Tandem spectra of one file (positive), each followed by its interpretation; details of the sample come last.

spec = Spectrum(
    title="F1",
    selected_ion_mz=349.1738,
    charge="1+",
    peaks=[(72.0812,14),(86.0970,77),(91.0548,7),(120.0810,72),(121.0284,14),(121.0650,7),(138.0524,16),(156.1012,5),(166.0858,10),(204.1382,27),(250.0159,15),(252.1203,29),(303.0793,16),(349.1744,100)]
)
C16H26N2NaO5+; most likely C16H26N2O5 as [M+Na]+. No structure assigned. Class: Carboxylic acids and derivatives. This ion alone may not settle the call. RT 203 s.
Peak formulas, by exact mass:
- 72.0812 C4H10N+
- 86.0970 C5H12N+
- 91.0548 C7H7+
- 120.0810 C8H10N+
- 121.0284 C7H5O2+
- 121.0650 C8H9O+
- 138.0524 C5H9NNaO2+
- 166.0858 C9H12NO2+
- 204.1382 C13H18NO+
- 252.1203 C11H19NNaO4+
- 349.1744 precursor

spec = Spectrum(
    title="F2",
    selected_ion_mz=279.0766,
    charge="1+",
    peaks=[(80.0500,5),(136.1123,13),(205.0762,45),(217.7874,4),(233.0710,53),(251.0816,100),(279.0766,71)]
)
C16H11N2O3+; most likely C16H10N2O3 as [M+H]+. No structure assigned. RT 209 s.
Peak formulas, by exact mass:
- 205.0762 C14H9N2+
- 233.0710 C15H9N2O+
- 251.0816 C15H11N2O2+
- 279.0766 precursor
Ranked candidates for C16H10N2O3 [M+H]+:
- 1-(furan-3-yl)-9H-pyrido[3,4-b]indole-3-carboxylic acid, O=C(O)c1cc2c([nH]c3ccccc32)c(-c2ccoc2)n1 24%
- Dehydroxymethylflazine, O=C(O)c1cc2c([nH]c3ccccc32)c(-c2ccco2)n1 23%
- O=C(O)C(=O)c1c[nH]c2c1ccc1c3ccccc3[nH]c12 4%
- 11-oxo-5,10-dihydroindolo[3,2-b]quinoline-9-carboxylic acid, O=C(O)c1cccc2c1[nH]c1c(=O)c3ccccc3[nH]c12 3%
- not listed 46%

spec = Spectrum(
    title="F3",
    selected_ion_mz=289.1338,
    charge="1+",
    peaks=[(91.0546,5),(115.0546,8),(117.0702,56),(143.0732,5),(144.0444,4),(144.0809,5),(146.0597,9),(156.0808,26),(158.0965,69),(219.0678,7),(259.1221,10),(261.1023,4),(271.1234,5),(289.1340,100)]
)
The ion is C19H17N2O+. RT 210 s.
Peak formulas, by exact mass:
- 91.0546 C7H7+
- 115.0546 C9H7+
- 117.0702 C9H9+
- 144.0444 C9H6NO+
- 144.0809 C10H10N+
- 146.0597 C9H8NO+
- 156.0808 C11H10N+
- 158.0965 C11H12N+
- 219.0678 C15H9NO+•
- 261.1023 C17H13N2O+
- 271.1234 C19H15N2+
- 289.1340 precursor

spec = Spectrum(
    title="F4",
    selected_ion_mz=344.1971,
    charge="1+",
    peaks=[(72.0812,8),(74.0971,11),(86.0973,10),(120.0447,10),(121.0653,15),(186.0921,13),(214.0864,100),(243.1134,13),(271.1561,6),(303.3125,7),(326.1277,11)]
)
Tentative composition C19H26N3O3+. RT 203 s.
Peak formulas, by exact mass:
- 72.0812 C4H10N+
- 74.0971 C4H12N+
- 86.0973 C5H12N+
- 120.0447 C7H6NO+
- 121.0653 C8H9O+
- 186.0921 C12H12NO+
- 214.0864 C13H12NO2+
- 243.1134 C14H15N2O2+

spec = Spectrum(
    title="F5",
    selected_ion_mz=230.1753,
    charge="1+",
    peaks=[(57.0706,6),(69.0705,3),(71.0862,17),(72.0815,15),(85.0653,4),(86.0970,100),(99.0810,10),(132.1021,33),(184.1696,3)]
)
C12H24NO3+; most likely C12H23NO3 as [M+H]+. No structure assigned. Class: Carboxylic acids and derivatives. RT 204 s.
Peak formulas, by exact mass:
- 57.0706 C4H9+
- 71.0862 C5H11+
- 72.0815 C4H10N+
- 86.0970 C5H12N+
- 99.0810 C6H11O+
- 132.1021 C6H14NO2+

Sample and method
Sample origin: Bacillus subtilis
Treatment: untreated control
Data set: ChemProp2-Xenobiotic Metabolism
Keywords: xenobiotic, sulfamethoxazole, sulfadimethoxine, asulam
